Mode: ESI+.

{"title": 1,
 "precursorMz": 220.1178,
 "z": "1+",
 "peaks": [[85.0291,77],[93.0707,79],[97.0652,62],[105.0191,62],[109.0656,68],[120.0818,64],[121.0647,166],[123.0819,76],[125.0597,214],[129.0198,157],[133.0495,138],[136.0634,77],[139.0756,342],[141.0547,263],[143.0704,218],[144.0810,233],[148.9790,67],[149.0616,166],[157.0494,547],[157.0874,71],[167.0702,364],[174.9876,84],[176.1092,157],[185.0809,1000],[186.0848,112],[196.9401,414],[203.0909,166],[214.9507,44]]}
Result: Composition C9H18NO5+; not identified further. (p = 0.94). RT 45 s.
Peak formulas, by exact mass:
85.0291 C4H5O2+
93.0707 C7H9+
97.0652 C6H9O+
105.0191 C3H5O4+
109.0656 C7H9O+
120.0818 C8H10N+
121.0647 C8H9O+ (loss of CH9NO4)
125.0597 C7H9O2+ (loss of C2H9NO3)
133.0495 C5H9O4+ (loss of C4H9NO)
139.0756 C8H11O2+ (loss of CH7NO3)
141.0547 C7H9O3+ (loss of C2H9NO2)
143.0704 C7H11O3+ (loss of C2H7NO2)
157.0494 C7H9O4+ (loss of C2H9NO)
167.0702 C9H11O3+ (loss of 2 H2O + NH3)
185.0809 C9H13O4+ (loss of H2O + NH3)
203.0909 C9H15O5+ (loss of NH3)

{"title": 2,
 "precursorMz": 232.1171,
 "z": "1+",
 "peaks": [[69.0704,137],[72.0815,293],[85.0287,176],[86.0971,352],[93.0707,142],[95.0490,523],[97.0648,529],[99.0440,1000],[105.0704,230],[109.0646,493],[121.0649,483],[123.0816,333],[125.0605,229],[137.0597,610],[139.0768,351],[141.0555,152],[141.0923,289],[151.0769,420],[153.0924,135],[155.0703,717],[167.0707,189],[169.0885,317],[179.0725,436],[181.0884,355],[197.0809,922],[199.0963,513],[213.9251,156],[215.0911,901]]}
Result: Composition C10H18NO5+; not identified further. (p = 1.00). RT 50 s.
Peak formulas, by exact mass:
69.0704 C5H9+
85.0287 C4H5O2+
93.0707 C7H9+
95.0490 C6H7O+
97.0648 C6H9O+
99.0440 C5H7O2+
105.0704 C8H9+
109.0646 C7H9O+
121.0649 C8H9O+
125.0605 C7H9O2+
137.0597 C8H9O2+ (loss of C2H9NO3)
141.0555 C7H9O3+ (loss of C3H9NO2)
141.0923 C8H13O2+ (loss of C2H5NO3)
155.0703 C8H11O3+ (loss of C2H7NO2)
167.0707 C9H11O3+ (loss of CH7NO2)
197.0809 C10H13O4+ (loss of H2O + NH3)
215.0911 C10H15O5+ (loss of NH3)

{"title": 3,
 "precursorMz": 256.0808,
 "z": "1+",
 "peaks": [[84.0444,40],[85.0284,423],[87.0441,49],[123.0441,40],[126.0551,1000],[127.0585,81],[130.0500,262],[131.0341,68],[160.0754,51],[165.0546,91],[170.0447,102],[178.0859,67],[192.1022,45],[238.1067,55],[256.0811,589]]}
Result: Composition C11H14NO6+; not identified further. (p = 0.99). RT 23 s.
Chance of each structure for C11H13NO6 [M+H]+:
34% Diroximel, COC(=O)C=CC(=O)OCCN1C(=O)CCC1=O
20% 2-(3-hydroxy-2-methyl-4-oxo-1-pyridinyl)pentanedioic acid, Cc1c(O)c(=O)ccn1C(CCC(=O)O)C(=O)O
46% something else
Peak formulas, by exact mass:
84.0444 C4H6NO+
85.0284 C4H5O2+
87.0441 C4H7O2+
123.0441 C7H7O2+
126.0551 C6H8NO2+
130.0500 C5H8NO3+
131.0341 C5H7O4+
160.0754 C10H10NO+ (loss of CH4O5)
165.0546 C9H9O3+ (loss of C2H5NO3)
170.0447 C7H8NO4+ (loss of C4H6O2)
178.0859 C10H12NO2+ (loss of CH2O4)
256.0811 C11H14NO6+ (precursor)

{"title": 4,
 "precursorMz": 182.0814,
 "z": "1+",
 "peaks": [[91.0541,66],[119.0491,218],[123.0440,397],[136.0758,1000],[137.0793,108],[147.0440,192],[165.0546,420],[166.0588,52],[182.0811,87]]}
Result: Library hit: Tyrosine; C9H11NO3; [M+H]+; c1cc(CC(N)C(=O)O)ccc1O. RT 21 s.
Peak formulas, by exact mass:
91.0541 C7H7+ (loss of C2H5NO3)
119.0491 C8H7O+ (loss of CH5NO2)
123.0440 C7H7O2+ (loss of C2H5NO)
136.0758 C8H10NO+ (loss of CH2O2)
147.0440 C9H7O2+ (loss of H2O + NH3)
165.0546 C9H9O3+ (loss of NH3)
182.0811 C9H12NO3+ (precursor)

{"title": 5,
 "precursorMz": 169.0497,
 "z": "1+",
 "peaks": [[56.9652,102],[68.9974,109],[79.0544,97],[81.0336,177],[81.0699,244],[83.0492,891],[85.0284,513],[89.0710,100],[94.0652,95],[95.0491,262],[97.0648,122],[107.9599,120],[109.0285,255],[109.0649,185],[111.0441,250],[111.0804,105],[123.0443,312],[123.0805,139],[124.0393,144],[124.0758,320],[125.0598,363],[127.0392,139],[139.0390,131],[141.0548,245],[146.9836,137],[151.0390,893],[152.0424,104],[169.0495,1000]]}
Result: Composition C8H9O4+; not identified further. (p = 1.00). RT 34 s.
Peak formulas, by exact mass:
68.9974 C3HO2+
79.0544 C6H7+ (loss of C2H2O4)
81.0336 C5H5O+ (loss of C3H4O3)
81.0699 C6H9+ (loss of C2O4)
83.0492 C5H7O+ (loss of C3H2O3)
85.0284 C4H5O2+ (loss of C4H4O2)
95.0491 C6H7O+ (loss of C2H2O3)
97.0648 C6H9O+ (loss of C2O3)
109.0285 C6H5O2+ (loss of C2H4O2)
111.0441 C6H7O2+ (loss of C2H2O2)
123.0443 C7H7O2+ (loss of CH2O2)
125.0598 C7H9O2+ (loss of CO2)
127.0392 C6H7O3+ (loss of C2H2O)
139.0390 C7H7O3+ (loss of CH2O)
141.0548 C7H9O3+ (loss of CO)
151.0390 C8H7O3+ (loss of H2O)
169.0495 C8H9O4+ (precursor)

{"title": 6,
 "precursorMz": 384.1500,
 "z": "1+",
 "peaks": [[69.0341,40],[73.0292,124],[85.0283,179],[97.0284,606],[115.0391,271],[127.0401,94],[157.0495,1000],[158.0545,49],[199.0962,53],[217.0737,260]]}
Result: Composition C14H26NO11+; not identified further. Likely class: Organooxygen compounds. (p = 0.99). RT 42 s.
Peak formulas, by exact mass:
69.0341 C4H5O+
73.0292 C3H5O2+
85.0283 C4H5O2+
97.0284 C5H5O2+
115.0391 C5H7O3+
127.0401 C6H7O3+
157.0495 C7H9O4+
199.0962 C10H15O4+

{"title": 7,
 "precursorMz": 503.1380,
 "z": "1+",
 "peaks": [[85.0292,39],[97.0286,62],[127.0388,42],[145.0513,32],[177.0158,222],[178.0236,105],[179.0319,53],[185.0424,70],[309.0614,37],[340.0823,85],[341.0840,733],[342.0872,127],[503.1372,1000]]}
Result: C19H28NaO14+; most likely C19H28O14 as [M+Na]+. No structure assigned. Likely class: Organooxygen compounds. (p = 0.98). RT 24 s.
Chance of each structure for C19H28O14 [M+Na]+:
11% COc1cc(O)cc(OC2OC(CO)C(O)C(O)C2O)c1OC1OC(CO)C(O)C(O)C1O (in silico)
4% COc1c(OC2OC(CO)C(O)C(O)C2O)ccc(OC2OC(CO)C(O)C(O)C2O)c1O (in silico)
4% COc1cc(OC2OC(CO)C(O)C(O)C2O)cc(O)c1OC1OC(CO)C(O)C(O)C1O (in silico)
81% something else
Peak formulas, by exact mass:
85.0292 C4H5O2+
97.0286 C5H5O2+
127.0388 C6H7O3+
177.0158 C7H6NaO4+
179.0319 C7H8NaO4+
185.0424 C6H10NaO5+
341.0840 C13H18NaO9+
503.1372 C19H28NaO14+ (precursor)

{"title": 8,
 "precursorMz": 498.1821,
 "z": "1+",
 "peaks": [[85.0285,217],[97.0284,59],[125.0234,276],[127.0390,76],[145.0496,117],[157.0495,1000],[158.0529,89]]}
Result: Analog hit: Orcinol gentiobioside | Cc1cc(O)cc(OC2OC(COC3OC(CO)C(O)C(O)C3O)C(O)C(O)C2O)c1 | [M+NH4]+ | delta +31.9898 | +O2. Formula C19H28O14, [M+NH4]+. The scaffold is a hypothesis. RT 24 s.
Peak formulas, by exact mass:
85.0285 C4H5O2+
97.0284 C5H5O2+
127.0390 C6H7O3+
145.0496 C6H9O4+
157.0495 C7H9O4+

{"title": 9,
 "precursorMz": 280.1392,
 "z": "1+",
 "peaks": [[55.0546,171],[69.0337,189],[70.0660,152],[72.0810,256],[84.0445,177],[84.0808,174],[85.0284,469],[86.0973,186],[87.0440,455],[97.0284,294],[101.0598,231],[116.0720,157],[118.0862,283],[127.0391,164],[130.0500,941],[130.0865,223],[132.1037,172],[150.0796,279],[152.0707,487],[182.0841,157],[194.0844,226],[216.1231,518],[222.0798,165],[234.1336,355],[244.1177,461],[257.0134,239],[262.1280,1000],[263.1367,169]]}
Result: C11H22NO7+; most likely C11H21NO7 as [M+H]+. No structure assigned. (p = 0.95). RT 21 s.
Chance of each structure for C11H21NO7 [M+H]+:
8% N-(1-Deoxy-1-fructosyl)valine, CC(C)C(NCC1(O)OC(CO)C(O)C1O)C(=O)O
4% CC(C)C(NCC(=O)C(O)C(O)C(O)CO)C(=O)O
4% N-(1-deoxy-fructopyranos-1-yl)-valine betaine, CC(C)C(NCC1(O)OCC(O)C(O)C1O)C(=O)O
84% something else
Peak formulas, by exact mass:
55.0546 C4H7+
69.0337 C4H5O+
70.0660 C4H8N+
72.0810 C4H10N+
84.0445 C4H6NO+
84.0808 C5H10N+
85.0284 C4H5O2+
86.0973 C5H12N+
87.0440 C4H7O2+
97.0284 C5H5O2+
101.0598 C5H9O2+
118.0862 C5H12NO2+
127.0391 C6H7O3+
130.0500 C5H8NO3+
130.0865 C6H12NO2+
152.0707 C8H10NO2+
216.1231 C10H18NO4+ (loss of CH2O2 + H2O)
234.1336 C10H20NO5+ (loss of CH2O2)
244.1177 C11H18NO5+ (loss of 2 H2O)
262.1280 C11H20NO6+ (loss of H2O)

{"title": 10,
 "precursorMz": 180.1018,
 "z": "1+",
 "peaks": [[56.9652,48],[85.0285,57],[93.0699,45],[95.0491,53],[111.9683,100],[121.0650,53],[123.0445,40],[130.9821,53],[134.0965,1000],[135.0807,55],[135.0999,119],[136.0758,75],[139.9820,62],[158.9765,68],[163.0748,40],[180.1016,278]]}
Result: C10H14NO2+; most likely C10H13NO2 as [M+H]+. No structure assigned. (p = 0.94). RT 32 s.
Peak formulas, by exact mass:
85.0285 C4H5O2+ (loss of C6H9N)
93.0699 C7H9+ (loss of C3H5NO2)
95.0491 C6H7O+ (loss of C4H7NO)
121.0650 C8H9O+ (loss of C2H5NO)
123.0445 C7H7O2+ (loss of C3H7N)
134.0965 C9H12N+ (loss of CH2O2)
136.0758 C8H10NO+ (loss of C2H4O)
163.0748 C10H11O2+ (loss of NH3)
180.1016 C10H14NO2+ (precursor)

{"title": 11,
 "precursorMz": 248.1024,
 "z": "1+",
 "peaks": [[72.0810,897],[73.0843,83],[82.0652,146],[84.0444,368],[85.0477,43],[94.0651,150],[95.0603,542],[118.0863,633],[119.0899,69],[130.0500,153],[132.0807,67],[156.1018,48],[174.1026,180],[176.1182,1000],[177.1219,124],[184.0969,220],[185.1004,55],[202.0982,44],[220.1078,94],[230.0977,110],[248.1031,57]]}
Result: Composition C12H14N3O3+; not identified further. Likely class: Carboxylic acids and derivatives. (p = 0.98). RT 25 s.
Peak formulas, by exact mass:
72.0810 C4H10N+
82.0652 C5H8N+
84.0444 C4H6NO+
94.0651 C6H8N+
95.0603 C5H7N2+
130.0500 C5H8NO3+
132.0807 C9H10N+
174.1026 C10H12N3+ (loss of C2H2O3)
176.1182 C10H14N3+ (loss of C2O3)
202.0982 C11H12N3O+ (loss of CH2O2)
220.1078 C11H14N3O2+ (loss of CO)
248.1031 C12H14N3O3+ (precursor)

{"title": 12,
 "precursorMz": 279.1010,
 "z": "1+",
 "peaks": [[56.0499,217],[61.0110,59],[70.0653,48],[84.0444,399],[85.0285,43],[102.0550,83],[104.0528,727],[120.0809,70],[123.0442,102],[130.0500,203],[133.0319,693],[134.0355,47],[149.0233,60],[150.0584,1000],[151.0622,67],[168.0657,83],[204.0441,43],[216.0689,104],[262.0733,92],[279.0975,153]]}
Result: gamma-Glutamylmethionine, C10H18N2O5S, [M+H]+, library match (level 2). SMILES CSCCC(NC(=O)CCC(N)C(=O)O)C(=O)O Regioisomers cannot be ruled out by MS2. RT 27 s.
Peak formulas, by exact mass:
56.0499 C3H6N+
61.0110 C2H5S+
84.0444 C4H6NO+
85.0285 C4H5O2+
102.0550 C4H8NO2+ from *CCC(N)C(=O)O
104.0528 C4H10NS+
130.0500 C5H8NO3+ from *C(=O)CCC(N)C(=O)O
133.0319 C5H9O2S+ from *C(CCSC)C(=O)O
150.0584 C5H12NO2S+ from *NC(CCSC)C(=O)O
168.0657 C8H10NO3+
216.0689 C9H14NO3S+ (loss of CH5NO2)
262.0733 C10H16NO5S+ (loss of NH3)
279.0975 C10H19N2O5S+ (precursor)

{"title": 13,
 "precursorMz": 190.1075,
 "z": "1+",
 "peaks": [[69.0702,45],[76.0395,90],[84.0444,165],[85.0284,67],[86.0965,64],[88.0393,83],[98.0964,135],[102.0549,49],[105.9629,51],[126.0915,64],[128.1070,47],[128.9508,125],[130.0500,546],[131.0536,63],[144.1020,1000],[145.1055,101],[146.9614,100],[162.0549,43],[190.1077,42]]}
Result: Composition C8H16NO4+; not identified further. Likely class: Carboxylic acids and derivatives. (p = 1.00). RT 24 s.
Peak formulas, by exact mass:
69.0702 C5H9+
76.0395 C2H6NO2+
84.0444 C4H6NO+
85.0284 C4H5O2+
86.0965 C5H12N+
88.0393 C3H6NO2+
98.0964 C6H12N+ (loss of C2H4O4)
102.0549 C4H8NO2+ (loss of C4H8O2)
126.0915 C7H12NO+ (loss of CH2O2 + H2O)
128.1070 C7H14NO+ (loss of CH2O3)
130.0500 C5H8NO3+ (loss of C3H8O)
144.1020 C7H14NO2+ (loss of CH2O2)
190.1077 C8H16NO4+ (precursor)

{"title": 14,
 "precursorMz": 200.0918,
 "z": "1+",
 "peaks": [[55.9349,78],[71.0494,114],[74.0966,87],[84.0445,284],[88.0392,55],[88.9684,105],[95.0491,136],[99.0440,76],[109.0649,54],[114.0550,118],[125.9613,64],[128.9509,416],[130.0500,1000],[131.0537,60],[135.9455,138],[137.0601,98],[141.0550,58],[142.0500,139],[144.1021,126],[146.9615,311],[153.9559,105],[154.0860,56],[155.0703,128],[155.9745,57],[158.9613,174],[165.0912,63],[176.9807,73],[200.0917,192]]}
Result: Composition C9H14NO4+; not identified further. Likely class: Carboxylic acids and derivatives. (p = 0.99). RT 30 s.
Chance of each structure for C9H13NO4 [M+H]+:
24% 5-oxo-1-(3-oxobutyl)pyrrolidine-2-carboxylic acid, CC(=O)CCN1C(=O)CCC1C(=O)O
4% 1-butanoyl-5-oxopyrrolidine-2-carboxylic acid, CCCC(=O)N1C(=O)CCC1C(=O)O
3% O=C1CCC(C(=O)OCC=CCO)N1 (in silico)
69% something else
Peak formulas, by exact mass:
71.0494 C4H7O+
84.0445 C4H6NO+
88.0392 C3H6NO2+
95.0491 C6H7O+
99.0440 C5H7O2+
109.0649 C7H9O+ (loss of C2H5NO3)
114.0550 C5H8NO2+ (loss of C4H6O2)
130.0500 C5H8NO3+ (loss of C4H6O)
137.0601 C8H9O2+ (loss of CH5NO2)
141.0550 C7H9O3+ (loss of C2H5NO)
142.0500 C6H8NO3+ (loss of C3H6O)
144.1021 C7H14NO2+ (loss of C2O2)
154.0860 C8H12NO2+ (loss of CH2O2)
155.0703 C8H11O3+ (loss of CH3NO)
200.0917 C9H14NO4+ (precursor)

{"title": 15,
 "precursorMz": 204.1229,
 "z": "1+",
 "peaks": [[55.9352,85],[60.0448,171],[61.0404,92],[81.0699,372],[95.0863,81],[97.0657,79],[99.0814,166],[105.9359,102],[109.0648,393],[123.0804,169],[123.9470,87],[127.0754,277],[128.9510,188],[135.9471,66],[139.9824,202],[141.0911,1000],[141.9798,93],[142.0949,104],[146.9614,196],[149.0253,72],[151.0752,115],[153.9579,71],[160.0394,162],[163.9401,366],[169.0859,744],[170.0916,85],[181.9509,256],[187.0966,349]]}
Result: C9H18NO4+; most likely C9H14O4 as [M+NH4]+. No structure assigned. (p = 0.94). RT 42 s.
Chance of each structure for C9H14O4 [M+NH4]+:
40% 1,1-Cyclopentanediacetic acid, O=C(O)CC1(CC(=O)O)CCCC1
4% 3-(2,2-dimethyl-5-oxooxolan-3-yl)propanoic acid, CC1(C)OC(=O)CC1CCC(=O)O
56% something else
Peak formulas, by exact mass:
81.0699 C6H9+
95.0863 C7H11+
97.0657 C6H9O+
99.0814 C6H11O+
109.0648 C7H9O+ (loss of C2H9NO3)
127.0754 C7H11O2+ (loss of C2H7NO2)
141.0911 C8H13O2+ (loss of CH5NO2)
151.0752 C9H11O2+ (loss of 2 H2O + NH3)
169.0859 C9H13O3+ (loss of H2O + NH3)
187.0966 C9H15O4+ (loss of NH3)

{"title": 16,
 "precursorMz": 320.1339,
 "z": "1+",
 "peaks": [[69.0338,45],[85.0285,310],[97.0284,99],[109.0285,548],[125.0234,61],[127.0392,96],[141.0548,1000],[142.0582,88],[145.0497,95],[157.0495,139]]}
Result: C13H22NO8+; most likely C13H18O8 as [M+NH4]+. No structure assigned. Likely class: Organooxygen compounds. (p = 1.00). RT 29 s.
Chance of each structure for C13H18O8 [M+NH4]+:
26% Methoxybenzenediol + O-Hex, COc1cc(O)ccc1OC1OC(CO)C(O)C(O)C1O
13% COc1cc(O)cc(OC2OC(CO)C(O)C(O)C2O)c1
12% Tachioside, COc1cc(OC2OC(CO)C(O)C(O)C2O)ccc1O
7% COc1ccc(O)c(OC2OC(CO)C(O)C(O)C2O)c1
6% COc1c(O)cccc1OC1OC(CO)C(O)C(O)C1O
36% something else
Peak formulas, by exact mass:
69.0338 C4H5O+
85.0285 C4H5O2+
97.0284 C5H5O2+
109.0285 C6H5O2+
125.0234 C6H5O3+
127.0392 C6H7O3+
141.0548 C7H9O3+
145.0497 C6H9O4+
157.0495 C7H9O4+

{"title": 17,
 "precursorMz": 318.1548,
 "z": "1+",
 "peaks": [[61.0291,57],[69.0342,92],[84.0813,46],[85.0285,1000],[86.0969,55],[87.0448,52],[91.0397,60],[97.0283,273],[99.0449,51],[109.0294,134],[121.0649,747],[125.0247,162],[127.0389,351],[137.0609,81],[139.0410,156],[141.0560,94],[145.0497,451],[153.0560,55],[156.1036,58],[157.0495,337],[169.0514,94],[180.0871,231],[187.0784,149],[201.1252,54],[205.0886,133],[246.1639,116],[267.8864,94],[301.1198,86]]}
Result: Composition C14H24NO7+; not identified further. (p = 1.00). RT 34 s.
Peak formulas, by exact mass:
61.0291 C2H5O2+
69.0342 C4H5O+
85.0285 C4H5O2+
87.0448 C4H7O2+
91.0397 C3H7O3+
97.0283 C5H5O2+
99.0449 C5H7O2+
109.0294 C6H5O2+
121.0649 C8H9O+
125.0247 C6H5O3+
127.0389 C6H7O3+
137.0609 C8H9O2+
145.0497 C6H9O4+
153.0560 C8H9O3+
157.0495 C7H9O4+
180.0871 C6H14NO5+

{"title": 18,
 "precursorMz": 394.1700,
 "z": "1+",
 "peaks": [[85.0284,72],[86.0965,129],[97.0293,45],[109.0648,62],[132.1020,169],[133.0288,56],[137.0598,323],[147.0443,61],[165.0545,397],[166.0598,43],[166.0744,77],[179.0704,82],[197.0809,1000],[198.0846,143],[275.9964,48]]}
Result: C16H28NO10+; most likely C16H24O10 as [M+NH4]+. No structure assigned. (p = 0.97). RT 24 s.
Chance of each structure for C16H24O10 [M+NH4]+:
6% Guaiacylglycerol 2-glucoside, COc1cc(C(O)C(CO)OC2OC(CO)C(O)C(O)C2O)ccc1O
6% COc1cc(C(O)C(O)CO)ccc1OC1OC(CO)C(O)C(O)C1O
88% something else
Peak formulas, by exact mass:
85.0284 C4H5O2+
97.0293 C5H5O2+
109.0648 C7H9O+
133.0288 C8H5O2+
137.0598 C8H9O2+
147.0443 C9H7O2+
165.0545 C9H9O3+
179.0704 C10H11O3+
197.0809 C10H13O4+

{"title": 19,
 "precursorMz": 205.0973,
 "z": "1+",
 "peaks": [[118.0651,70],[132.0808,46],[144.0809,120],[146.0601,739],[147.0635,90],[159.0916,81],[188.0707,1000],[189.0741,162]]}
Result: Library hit: Tryptophan; C11H12N2O2; [M+H]+; c1cccc2c(CC(N)C(=O)O)c[nH]c12. Alternative with the same formula: O=C(O)CNCc1c[nH]c2ccccc12. RT 46 s.
Peak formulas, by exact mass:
118.0651 C8H8N+ (loss of C3H5NO2)
132.0808 C9H10N+ (loss of C2H3NO2)
144.0809 C10H10N+ (loss of CH3NO2)
146.0601 C9H8NO+ (loss of C2H5NO)
159.0916 C10H11N2+ (loss of CH2O2)
188.0707 C11H10NO2+ (loss of NH3)

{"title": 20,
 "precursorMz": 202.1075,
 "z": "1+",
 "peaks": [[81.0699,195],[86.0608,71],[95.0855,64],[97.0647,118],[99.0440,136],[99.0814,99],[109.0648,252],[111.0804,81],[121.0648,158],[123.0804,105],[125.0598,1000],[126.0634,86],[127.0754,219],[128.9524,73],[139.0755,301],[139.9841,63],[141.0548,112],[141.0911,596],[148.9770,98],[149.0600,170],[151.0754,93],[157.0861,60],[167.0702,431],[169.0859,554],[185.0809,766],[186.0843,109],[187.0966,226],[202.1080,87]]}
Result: Composition C9H16NO4+; not identified further. (p = 0.98). RT 50 s.
Peak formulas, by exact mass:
81.0699 C6H9+
95.0855 C7H11+
97.0647 C6H9O+
99.0440 C5H7O2+
99.0814 C6H11O+
109.0648 C7H9O+ (loss of C2H7NO3)
111.0804 C7H11O+ (loss of C2H5NO3)
121.0648 C8H9O+ (loss of CH7NO3)
125.0598 C7H9O2+ (loss of C2H7NO2)
127.0754 C7H11O2+ (loss of C2H5NO2)
139.0755 C8H11O2+ (loss of CH5NO2)
141.0548 C7H9O3+ (loss of C2H7NO)
141.0911 C8H13O2+ (loss of CH3NO2)
149.0600 C9H9O2+ (loss of 2 H2O + NH3)
157.0861 C8H13O3+ (loss of CH3NO)
167.0702 C9H11O3+ (loss of H2O + NH3)
185.0809 C9H13O4+ (loss of NH3)
202.1080 C9H16NO4+ (precursor)

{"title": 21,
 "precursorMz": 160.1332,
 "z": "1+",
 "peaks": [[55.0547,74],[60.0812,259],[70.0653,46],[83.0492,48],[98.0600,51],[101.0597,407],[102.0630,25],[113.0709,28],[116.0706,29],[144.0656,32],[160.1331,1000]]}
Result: Composition C8H18NO2+; not identified further. (p = 1.00). RT 17 s.
Peak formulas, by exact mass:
55.0547 C4H7+
60.0812 C3H10N+
70.0653 C4H8N+ (loss of C4H10O2)
83.0492 C5H7O+ (loss of C3H11NO)
98.0600 C5H8NO+ (loss of C3H10O)
101.0597 C5H9O2+ (loss of C3H9N)
116.0706 C5H10NO2+ (loss of C3H8)
160.1331 C8H18NO2+ (precursor)

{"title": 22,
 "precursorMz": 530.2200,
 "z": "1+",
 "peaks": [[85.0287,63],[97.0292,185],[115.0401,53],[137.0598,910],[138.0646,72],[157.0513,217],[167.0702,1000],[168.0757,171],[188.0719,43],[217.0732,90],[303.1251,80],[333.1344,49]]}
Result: Composition C24H36NO12+; not identified further. (p = 0.99). RT 47 s.
Peak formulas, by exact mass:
85.0287 C4H5O2+
97.0292 C5H5O2+
115.0401 C5H7O3+
137.0598 C8H9O2+
167.0702 C9H11O3+
188.0719 C11H10NO2+
303.1251 C17H19O5+
333.1344 C18H21O6+

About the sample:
Species: Homo sapiens
MS platform: Q Exactive
Preparation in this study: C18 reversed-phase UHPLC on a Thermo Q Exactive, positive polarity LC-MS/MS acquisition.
Material: feces
Method: C18 RP-UHPLC, positive mode, Q Exactive
Study: ONR HumanStudy
